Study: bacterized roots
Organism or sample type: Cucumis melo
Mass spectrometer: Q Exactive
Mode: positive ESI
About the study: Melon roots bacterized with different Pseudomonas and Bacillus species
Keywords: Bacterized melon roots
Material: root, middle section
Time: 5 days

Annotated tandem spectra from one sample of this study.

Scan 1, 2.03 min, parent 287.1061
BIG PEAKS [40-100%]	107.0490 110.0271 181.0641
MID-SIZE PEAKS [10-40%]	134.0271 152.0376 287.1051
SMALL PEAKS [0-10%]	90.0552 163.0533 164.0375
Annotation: Ion C12H19N2O4S+, likely [M+H]+ of C12H18N2O4S; structure open.
Assigned peaks: 90.0552 C3H8NO2+; 107.0490 C7H7O+; 110.0271 C2H8NO2S+; 134.0271 C4H8NO2S+; 152.0376 C4H10NO3S+; 163.0533 C5H11N2O2S+; 181.0641 C5H13N2O3S+; 287.1051 C12H19N2O4S+ precursor

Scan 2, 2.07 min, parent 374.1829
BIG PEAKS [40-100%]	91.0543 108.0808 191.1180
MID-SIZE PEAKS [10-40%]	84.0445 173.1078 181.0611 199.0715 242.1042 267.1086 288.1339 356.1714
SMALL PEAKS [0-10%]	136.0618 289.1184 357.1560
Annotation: Ion C18H24N5O4+, likely [M+H]+ of C18H23N5O4; structure open.
Assigned peaks: 84.0445 C4H6NO+; 91.0543 C7H7+; 108.0808 C7H10N+; 136.0618 C5H6N5+; 173.1078 C11H13N2+; 181.0611 C8H9N2O3+; 191.1180 C11H15N2O+; 199.0715 C8H11N2O4+; 242.1042 C12H12N5O+; 267.1086 C11H15N4O4+; 288.1339 C15H18N3O3+; 289.1184 C15H17N2O4+; 356.1714 C18H22N5O3+; 357.1560 C18H21N4O4+

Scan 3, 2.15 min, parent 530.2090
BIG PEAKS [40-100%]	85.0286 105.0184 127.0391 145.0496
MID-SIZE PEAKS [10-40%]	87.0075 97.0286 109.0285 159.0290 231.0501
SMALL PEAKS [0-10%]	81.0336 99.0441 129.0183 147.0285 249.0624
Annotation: Ion C20H36NO15+, likely [M+NH4]+ of C20H32O15; structure open.
Assigned peaks: 81.0336 C5H5O+; 85.0286 C4H5O2+; 87.0075 C3H3O3+; 97.0286 C5H5O2+; 99.0441 C5H7O2+; 105.0184 C3H5O4+; 109.0285 C6H5O2+; 127.0391 C6H7O3+; 129.0183 C5H5O4+; 145.0496 C6H9O4+; 147.0285 C5H7O5+; 159.0290 C6H7O5+; 231.0501 C9H11O7+

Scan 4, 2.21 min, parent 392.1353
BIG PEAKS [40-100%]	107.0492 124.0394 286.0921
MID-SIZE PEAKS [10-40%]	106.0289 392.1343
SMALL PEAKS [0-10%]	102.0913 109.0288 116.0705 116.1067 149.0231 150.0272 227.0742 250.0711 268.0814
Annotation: Ion C19H22NO8+, likely [M+H]+ of C19H21NO8; structure open.
Candidates for C19H21NO8 [M+H]+, with the chance of each: O=C(OCc1ccccc1OC1OC(CO)C(O)C(O)C1O)c1cccnc1 (in silico) (0.12); O=C(OCc1ccc(OC2OC(CO)C(O)C(O)C2O)cc1)c1cccnc1 (in silico) (0.07); not listed (0.81)
Assigned peaks: 106.0289 C6H4NO+; 107.0492 C7H7O+; 124.0394 C6H6NO2+; 149.0231 C8H5O3+; 250.0711 C12H12NO5+; 268.0814 C12H14NO6+; 286.0921 C12H16NO7+; 392.1343 C19H22NO8+ precursor

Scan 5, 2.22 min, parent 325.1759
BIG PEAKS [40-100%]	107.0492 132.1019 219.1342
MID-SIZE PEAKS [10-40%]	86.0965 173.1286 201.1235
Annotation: Ion C16H25N2O5+, likely [M+H]+ of C16H24N2O5; structure open.
Assigned peaks: 86.0965 C5H12N+; 107.0492 C7H7O+; 132.1019 C6H14NO2+; 173.1286 C8H17N2O2+; 201.1235 C9H17N2O3+; 219.1342 C9H19N2O4+

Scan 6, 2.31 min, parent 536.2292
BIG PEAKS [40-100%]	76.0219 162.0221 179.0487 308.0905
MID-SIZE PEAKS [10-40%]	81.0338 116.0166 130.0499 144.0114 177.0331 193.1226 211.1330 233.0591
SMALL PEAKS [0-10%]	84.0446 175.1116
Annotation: Ion C22H38N3O10S+, likely [M+H]+ of C22H37N3O10S; structure open.
Assigned peaks: 76.0219 C2H6NS+; 81.0338 C5H5O+; 84.0446 C4H6NO+; 116.0166 C4H6NOS+; 130.0499 C5H8NO3+; 144.0114 C5H6NO2S+; 162.0221 C5H8NO3S+; 175.1116 C12H15O+; 193.1226 C12H17O2+; 211.1330 C12H19O3+; 308.0905 C10H18N3O6S+

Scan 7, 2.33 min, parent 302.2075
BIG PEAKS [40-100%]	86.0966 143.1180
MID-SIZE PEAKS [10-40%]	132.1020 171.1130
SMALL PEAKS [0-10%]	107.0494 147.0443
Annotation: Ion C14H28N3O4+, likely [M+H]+ of C14H27N3O4; structure open.
Candidates for C14H27N3O4 [M+H]+, with the chance of each: Gly-Ile-Ile, CCC(C)C(NC(=O)C(NC(=O)CN)C(C)CC)C(=O)O (0.17); Gly-Leu-Ile, CCC(C)C(NC(=O)C(CC(C)C)NC(=O)CN)C(=O)O (0.05); Gly-Ile-Leu, CCC(C)C(NC(=O)CN)C(=O)NC(CC(C)C)C(=O)O (0.04); not listed (0.74)
Assigned peaks: 86.0966 C5H12N+; 132.1020 C6H14NO2+; 143.1180 C7H15N2O+; 147.0443 C9H7O2+; 171.1130 C8H15N2O2+

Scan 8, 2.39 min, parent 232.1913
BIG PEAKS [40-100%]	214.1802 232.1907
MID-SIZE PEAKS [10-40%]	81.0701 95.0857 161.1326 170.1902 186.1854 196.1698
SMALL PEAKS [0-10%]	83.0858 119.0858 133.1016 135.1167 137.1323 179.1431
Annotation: Ion C12H26NO3+, likely [M+H]+ of C12H25NO3; structure open.
Assigned peaks: 81.0701 C6H9+; 83.0858 C6H11+; 95.0857 C7H11+; 119.0858 C9H11+; 133.1016 C10H13+; 135.1167 C10H15+; 137.1323 C10H17+; 161.1326 C12H17+; 170.1902 C11H24N+; 179.1431 C12H19O+; 186.1854 C11H24NO+; 196.1698 C12H22NO+; 214.1802 C12H24NO2+; 232.1907 C12H26NO3+ precursor

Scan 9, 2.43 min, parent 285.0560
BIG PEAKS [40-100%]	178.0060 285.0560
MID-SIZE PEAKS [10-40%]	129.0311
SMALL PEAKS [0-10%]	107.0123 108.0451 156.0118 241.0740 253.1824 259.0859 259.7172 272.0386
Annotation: Unknown.

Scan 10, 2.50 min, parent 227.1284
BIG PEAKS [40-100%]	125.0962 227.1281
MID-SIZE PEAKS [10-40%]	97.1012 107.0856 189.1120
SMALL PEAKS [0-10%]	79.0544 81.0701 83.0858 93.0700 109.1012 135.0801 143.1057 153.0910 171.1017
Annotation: Ion formula C12H19O4+; adduct and structure open.
Assigned peaks: 79.0544 C6H7+; 81.0701 C6H9+; 83.0858 C6H11+; 93.0700 C7H9+; 97.1012 C7H13+; 107.0856 C8H11+; 109.1012 C8H13+; 125.0962 C8H13O+; 135.0801 C9H11O+; 153.0910 C9H13O2+; 171.1017 C9H15O3+; 189.1120 C9H17O4+; 227.1281 C12H19O4+ precursor

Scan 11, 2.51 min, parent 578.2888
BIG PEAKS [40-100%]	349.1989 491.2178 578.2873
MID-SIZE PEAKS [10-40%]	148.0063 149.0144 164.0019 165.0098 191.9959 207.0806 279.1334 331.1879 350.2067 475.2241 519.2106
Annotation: Unassigned.

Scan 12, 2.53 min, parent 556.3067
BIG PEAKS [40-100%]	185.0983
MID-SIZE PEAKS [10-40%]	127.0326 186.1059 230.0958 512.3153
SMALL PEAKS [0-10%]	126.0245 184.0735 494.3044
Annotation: Unknown.

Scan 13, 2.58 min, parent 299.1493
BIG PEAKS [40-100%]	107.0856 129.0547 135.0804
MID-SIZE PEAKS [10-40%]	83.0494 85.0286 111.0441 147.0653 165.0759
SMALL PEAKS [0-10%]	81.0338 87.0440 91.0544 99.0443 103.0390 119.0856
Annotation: Ion C15H23O6+, likely [M+H]+ of C15H22O6; structure open.
Candidates for C15H22O6 [M+H]+, with the chance of each: Cc1ccc(C2OCC(O)C(C(O)C(O)CO)O2)cc1C (0.17); Cc1ccc(C2OC(CO)C(O)C(C(O)CO)O2)cc1C (0.08); Cc1ccc(C2OCC(O)C(C(O)C(O)CO)O2)c(C)c1 (0.06); not listed (0.69)
Assigned peaks: 83.0494 C5H7O+; 85.0286 C4H5O2+; 87.0440 C4H7O2+; 99.0443 C5H7O2+; 103.0390 C4H7O3+; 107.0856 C8H11+; 111.0441 C6H7O2+; 119.0856 C9H11+; 129.0547 C6H9O3+; 135.0804 C9H11O+; 147.0653 C6H11O4+; 165.0759 C6H13O5+

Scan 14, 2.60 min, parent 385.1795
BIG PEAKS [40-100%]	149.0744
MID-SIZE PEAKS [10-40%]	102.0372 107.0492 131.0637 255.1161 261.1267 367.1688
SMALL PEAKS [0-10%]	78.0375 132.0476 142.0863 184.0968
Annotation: Ion C18H29N2O5S+, likely [M+H]+ of C18H28N2O5S; structure open.
Assigned peaks: 102.0372 C4H8NS+; 107.0492 C7H7O+; 131.0637 C5H11N2S+; 132.0476 C5H10NOS+; 149.0744 C5H13N2OS+; 255.1161 C12H19N2O2S+; 261.1267 C11H21N2O3S+; 367.1688 C18H27N2O4S+

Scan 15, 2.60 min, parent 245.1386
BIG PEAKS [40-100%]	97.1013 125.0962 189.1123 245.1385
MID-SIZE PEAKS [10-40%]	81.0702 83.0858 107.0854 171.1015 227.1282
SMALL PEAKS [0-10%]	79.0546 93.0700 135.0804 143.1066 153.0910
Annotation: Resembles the [M+H]+ spectrum of Diethyl 2-methyl-3-oxosuccinate (CCOC(=O)C(=O)C(C)C(=O)OCC, m/z 203.0914); the precursor differs by +C3H6. Ion C12H21O5+, neutral C12H20O5. Treat the relationship as a lead only.
Assigned peaks: 79.0546 C6H7+; 81.0702 C6H9+; 83.0858 C6H11+; 93.0700 C7H9+; 97.1013 C7H13+; 107.0854 C8H11+; 125.0962 C8H13O+; 135.0804 C9H11O+; 153.0910 C9H13O2+; 171.1015 C9H15O3+; 189.1123 C9H17O4+; 245.1385 C12H21O5+ precursor

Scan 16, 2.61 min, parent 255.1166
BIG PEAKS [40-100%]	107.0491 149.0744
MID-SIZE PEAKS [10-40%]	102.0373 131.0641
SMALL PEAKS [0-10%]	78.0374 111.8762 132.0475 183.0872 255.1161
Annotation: Ion C12H19N2O2S+, likely [M+H]+ of C12H18N2O2S; structure open.
Assigned peaks: 102.0373 C4H8NS+; 107.0491 C7H7O+; 131.0641 C5H11N2S+; 132.0475 C5H10NOS+; 149.0744 C5H13N2OS+; 255.1161 C12H19N2O2S+ precursor

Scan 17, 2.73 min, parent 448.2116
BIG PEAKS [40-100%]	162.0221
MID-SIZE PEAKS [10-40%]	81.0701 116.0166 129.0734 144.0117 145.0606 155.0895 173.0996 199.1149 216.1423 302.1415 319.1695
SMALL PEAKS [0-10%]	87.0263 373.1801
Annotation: Ion C19H34N3O7S+, likely [M+H]+ of C19H33N3O7S; structure open.
Candidates for C19H33N3O7S [M+H]+, with the chance of each: CCCCCCC(CC=O)SCC(NC(=O)CCC(N)C(=O)O)C(=O)NCC(=O)O (0.43); not listed (0.57)
Assigned peaks: 81.0701 C6H9+; 87.0263 C4H7S+; 116.0166 C4H6NOS+; 129.0734 C7H13S+; 144.0117 C5H6NO2S+; 145.0606 C5H9N2O3+; 155.0895 C9H15S+; 162.0221 C5H8NO3S+; 173.0996 C9H17OS+; 199.1149 C11H19OS+; 216.1423 C11H22NOS+; 302.1415 C14H24NO4S+; 319.1695 C14H27N2O4S+; 373.1801 C17H29N2O5S+

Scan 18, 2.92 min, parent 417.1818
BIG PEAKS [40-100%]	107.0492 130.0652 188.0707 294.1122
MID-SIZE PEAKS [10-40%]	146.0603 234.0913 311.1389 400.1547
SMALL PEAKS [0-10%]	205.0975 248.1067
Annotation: Ion C25H25N2O4+, likely [M+H]+ of C25H24N2O4; structure open.
Assigned peaks: 107.0492 C7H7O+; 130.0652 C9H8N+; 146.0603 C9H8NO+; 188.0707 C11H10NO2+; 205.0975 C11H13N2O2+; 234.0913 C16H12NO+; 294.1122 C18H16NO3+; 311.1389 C18H19N2O3+; 400.1547 C25H22NO4+

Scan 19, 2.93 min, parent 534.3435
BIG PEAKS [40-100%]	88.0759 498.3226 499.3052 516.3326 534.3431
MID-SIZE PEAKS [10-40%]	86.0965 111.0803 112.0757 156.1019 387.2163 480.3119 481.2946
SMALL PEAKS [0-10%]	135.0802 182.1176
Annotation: Ion formula C30H48NO7+; adduct and structure open.
Assigned peaks: 86.0965 C5H12N+; 88.0759 C4H10NO+; 111.0803 C7H11O+; 112.0757 C6H10NO+; 135.0802 C9H11O+; 156.1019 C8H14NO2+; 182.1176 C10H16NO2+; 387.2163 C23H31O5+; 480.3119 C30H42NO4+; 481.2946 C30H41O5+; 498.3226 C30H44NO5+; 499.3052 C30H43O6+; 516.3326 C30H46NO6+; 534.3431 C30H48NO7+ precursor

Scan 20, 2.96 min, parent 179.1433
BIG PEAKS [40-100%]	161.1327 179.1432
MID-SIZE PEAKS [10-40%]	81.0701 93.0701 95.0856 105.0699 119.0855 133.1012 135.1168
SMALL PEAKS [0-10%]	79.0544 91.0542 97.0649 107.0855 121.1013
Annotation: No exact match. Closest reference: 10-Hydroxydecanoic acid, O=C(O)CCCCCCCCCO ([M+H-2H2O]+ 153.1274), shifted by +26.0157 (+C2H2). That gives C12H19O+. Reads as C2H2 more (two carbons and a double bond). The formula is firmer than the structure.
Assigned peaks: 79.0544 C6H7+; 81.0701 C6H9+; 91.0542 C7H7+; 93.0701 C7H9+; 95.0856 C7H11+; 97.0649 C6H9O+; 105.0699 C8H9+; 107.0855 C8H11+; 119.0855 C9H11+; 133.1012 C10H13+; 135.1168 C10H15+; 161.1327 C12H17+; 179.1432 C12H19O+ precursor

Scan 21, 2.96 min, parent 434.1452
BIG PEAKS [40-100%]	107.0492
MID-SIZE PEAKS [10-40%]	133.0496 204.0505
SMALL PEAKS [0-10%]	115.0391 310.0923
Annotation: Ion formula probably C21H24NO9+.
Assigned peaks: 107.0492 C7H7O+; 115.0391 C5H7O3+; 133.0496 C5H9O4+; 204.0505 C7H10NO6+

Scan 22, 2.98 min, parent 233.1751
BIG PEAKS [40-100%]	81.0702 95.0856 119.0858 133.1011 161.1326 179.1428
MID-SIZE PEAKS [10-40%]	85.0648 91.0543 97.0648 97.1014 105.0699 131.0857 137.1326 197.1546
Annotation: Ion C12H25O4+, likely [M+H]+ of C12H24O4; structure open.
Candidates for C12H24O4 [M+H]+, with the chance of each: 11,12-dihydroxydodecanoic acid, O=C(O)CCCCCCCCCC(O)CO (0.04); O=C(O)CCCCC(O)CCCCCCO (in silico) (0.03); O=C(O)CCCCCC(O)CCCCCO (in silico) (0.03); not listed (0.90)
Assigned peaks: 81.0702 C6H9+; 85.0648 C5H9O+; 91.0543 C7H7+; 95.0856 C7H11+; 97.0648 C6H9O+; 97.1014 C7H13+; 105.0699 C8H9+; 119.0858 C9H11+; 131.0857 C10H11+; 133.1011 C10H13+; 137.1326 C10H17+; 161.1326 C12H17+; 179.1428 C12H19O+; 197.1546 C12H21O2+

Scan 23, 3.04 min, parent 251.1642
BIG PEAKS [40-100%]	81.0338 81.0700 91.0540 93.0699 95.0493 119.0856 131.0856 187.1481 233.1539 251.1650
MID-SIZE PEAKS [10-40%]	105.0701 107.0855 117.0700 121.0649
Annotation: Ion formula C15H23O3+; adduct and structure open.
Assigned peaks: 81.0338 C5H5O+; 81.0700 C6H9+; 91.0540 C7H7+; 93.0699 C7H9+; 95.0493 C6H7O+; 105.0701 C8H9+; 107.0855 C8H11+; 117.0700 C9H9+; 119.0856 C9H11+; 121.0649 C8H9O+; 131.0856 C10H11+; 187.1481 C14H19+; 233.1539 C15H21O2+; 251.1650 C15H23O3+ precursor

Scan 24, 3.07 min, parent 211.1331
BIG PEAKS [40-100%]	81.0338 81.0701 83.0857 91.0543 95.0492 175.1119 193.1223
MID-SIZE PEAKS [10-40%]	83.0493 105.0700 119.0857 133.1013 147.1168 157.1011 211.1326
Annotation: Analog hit: Brassylic acid | O=C(O)CCCCCCCCCCCC(=O)O | [M+H-H2O]+ | delta -16.0313 | -CH4. Ion formula C12H19O3+. Treat the relationship as a lead only.
Assigned peaks: 81.0338 C5H5O+; 81.0701 C6H9+; 83.0493 C5H7O+; 83.0857 C6H11+; 91.0543 C7H7+; 95.0492 C6H7O+; 105.0700 C8H9+; 119.0857 C9H11+; 133.1013 C10H13+; 147.1168 C11H15+; 157.1011 C12H13+; 175.1119 C12H15O+; 193.1223 C12H17O2+; 211.1326 C12H19O3+ precursor

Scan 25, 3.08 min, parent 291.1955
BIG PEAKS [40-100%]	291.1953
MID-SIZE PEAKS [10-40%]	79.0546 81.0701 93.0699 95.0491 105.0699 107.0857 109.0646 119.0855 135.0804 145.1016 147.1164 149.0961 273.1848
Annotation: Level 3: related to the [M+H]+ ion of 8-[3-oxo-2-[(E)-pent-2-enyl]cyclopenten-1-yl]octanoic acid, CCC=CCC1=C(CCCCCCCC(=O)O)CCC1=O, with -H2 (-2.0157 Da). Formula C18H26O3, [M+H]+. Reads as two fewer hydrogens (one more ring or double bond). The link is tentative.
Assigned peaks: 79.0546 C6H7+; 81.0701 C6H9+; 93.0699 C7H9+; 95.0491 C6H7O+; 105.0699 C8H9+; 107.0857 C8H11+; 109.0646 C7H9O+; 119.0855 C9H11+; 135.0804 C9H11O+; 145.1016 C11H13+; 147.1164 C11H15+; 149.0961 C10H13O+; 273.1848 C18H25O2+; 291.1953 C18H27O3+ precursor

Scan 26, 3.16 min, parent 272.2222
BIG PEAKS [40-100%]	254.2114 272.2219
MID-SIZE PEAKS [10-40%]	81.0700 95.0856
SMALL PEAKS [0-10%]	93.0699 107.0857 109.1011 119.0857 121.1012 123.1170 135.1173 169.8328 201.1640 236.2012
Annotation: Ion C15H30NO3+, likely [M+H]+ of C15H29NO3; structure open.
Candidates for C15H29NO3 [M+H]+, with the chance of each: 15-amino-15-oxopentadecanoic acid, NC(=O)CCCCCCCCCCCCCC(=O)O (in silico) (0.16); not listed (0.84)
Assigned peaks: 81.0700 C6H9+; 93.0699 C7H9+; 95.0856 C7H11+; 107.0857 C8H11+; 109.1011 C8H13+; 119.0857 C9H11+; 236.2012 C15H26NO+; 254.2114 C15H28NO2+; 272.2219 C15H30NO3+ precursor

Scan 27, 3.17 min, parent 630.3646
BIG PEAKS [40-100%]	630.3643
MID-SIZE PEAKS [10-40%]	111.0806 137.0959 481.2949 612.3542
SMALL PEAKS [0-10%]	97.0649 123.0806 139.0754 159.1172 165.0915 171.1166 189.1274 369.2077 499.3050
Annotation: Ion formula probably C35H52NO9+. This ion alone may not settle the call.
Assigned peaks: 97.0649 C6H9O+; 111.0806 C7H11O+; 123.0806 C8H11O+; 137.0959 C9H13O+; 139.0754 C8H11O2+; 159.1172 C12H15+; 165.0915 C10H13O2+; 171.1166 C13H15+; 189.1274 C13H17O+; 369.2077 C23H29O4+; 481.2949 C30H41O5+; 499.3050 C30H43O6+; 612.3542 C35H50NO8+; 630.3643 C35H52NO9+ precursor

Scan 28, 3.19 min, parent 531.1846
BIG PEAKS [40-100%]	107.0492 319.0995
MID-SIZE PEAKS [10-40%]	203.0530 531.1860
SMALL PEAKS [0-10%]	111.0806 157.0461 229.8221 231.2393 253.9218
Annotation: Ion C25H32NaO11+, likely [M+Na]+ of C25H32O11; structure open.
Assigned peaks: 107.0492 C7H7O+; 203.0530 C6H12NaO6+; 319.0995 C11H20NaO9+; 531.1860 C25H32NaO11+ precursor

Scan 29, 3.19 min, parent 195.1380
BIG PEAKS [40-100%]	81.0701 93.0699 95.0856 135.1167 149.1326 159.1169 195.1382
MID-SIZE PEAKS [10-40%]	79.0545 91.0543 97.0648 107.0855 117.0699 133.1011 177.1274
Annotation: Ion formula C12H19O2+; adduct and structure open. Possibly formed in the source.
Assigned peaks: 79.0545 C6H7+; 81.0701 C6H9+; 91.0543 C7H7+; 93.0699 C7H9+; 95.0856 C7H11+; 97.0648 C6H9O+; 107.0855 C8H11+; 117.0699 C9H9+; 133.1011 C10H13+; 135.1167 C10H15+; 149.1326 C11H17+; 159.1169 C12H15+; 177.1274 C12H17O+; 195.1382 C12H19O2+ precursor

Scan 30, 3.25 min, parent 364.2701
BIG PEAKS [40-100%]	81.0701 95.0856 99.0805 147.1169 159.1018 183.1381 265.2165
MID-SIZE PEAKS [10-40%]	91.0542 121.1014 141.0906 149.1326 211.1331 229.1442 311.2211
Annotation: Ion C18H38NO6+, likely [M+NH4]+ of C18H34O6; structure open.
Assigned peaks: 81.0701 C6H9+; 91.0542 C7H7+; 95.0856 C7H11+; 99.0805 C6H11O+; 141.0906 C8H13O2+; 147.1169 C11H15+; 149.1326 C11H17+; 159.1018 C8H15O3+; 183.1381 C11H19O2+; 265.2165 C17H29O2+; 311.2211 C18H31O4+

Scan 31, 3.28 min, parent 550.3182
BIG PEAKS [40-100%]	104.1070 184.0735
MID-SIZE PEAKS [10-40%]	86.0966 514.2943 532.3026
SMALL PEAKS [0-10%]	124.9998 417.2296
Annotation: Ion formula C26H49NO9P+; adduct and structure open. Class: Glycerophospholipids.
Assigned peaks: 86.0966 C5H12N+; 104.1070 C5H14NO+; 124.9998 C2H6O4P+; 184.0735 C5H15NO4P+; 514.2943 C26H45NO7P+; 532.3026 C26H47NO8P+

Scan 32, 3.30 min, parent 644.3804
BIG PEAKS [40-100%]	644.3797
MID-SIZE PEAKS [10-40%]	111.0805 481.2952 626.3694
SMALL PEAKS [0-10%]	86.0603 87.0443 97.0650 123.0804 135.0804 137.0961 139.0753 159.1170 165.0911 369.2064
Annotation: Formula only (level 4): ion C36H54NO9+; adduct uncertain.
Assigned peaks: 86.0603 C4H8NO+; 87.0443 C4H7O2+; 97.0650 C6H9O+; 111.0805 C7H11O+; 123.0804 C8H11O+; 135.0804 C9H11O+; 137.0961 C9H13O+; 139.0753 C8H11O2+; 159.1170 C12H15+; 165.0911 C10H13O2+; 369.2064 C23H29O4+; 481.2952 C30H41O5+; 626.3694 C36H52NO8+; 644.3797 C36H54NO9+ precursor

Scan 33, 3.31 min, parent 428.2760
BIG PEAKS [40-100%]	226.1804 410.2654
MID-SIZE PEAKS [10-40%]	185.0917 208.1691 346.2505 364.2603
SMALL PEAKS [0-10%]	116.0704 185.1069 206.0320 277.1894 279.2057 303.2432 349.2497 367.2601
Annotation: Ion formula probably C21H38N3O6+.
Assigned peaks: 116.0704 C5H10NO2+; 185.0917 C8H13N2O3+; 185.1069 C12H13N2+; 208.1691 C13H22NO+; 226.1804 C13H24NO2+; 279.2057 C16H27N2O2+; 303.2432 C19H31N2O+; 346.2505 C20H32N3O2+; 349.2497 C20H33N2O3+; 364.2603 C20H34N3O3+; 367.2601 C20H35N2O4+; 410.2654 C21H36N3O5+
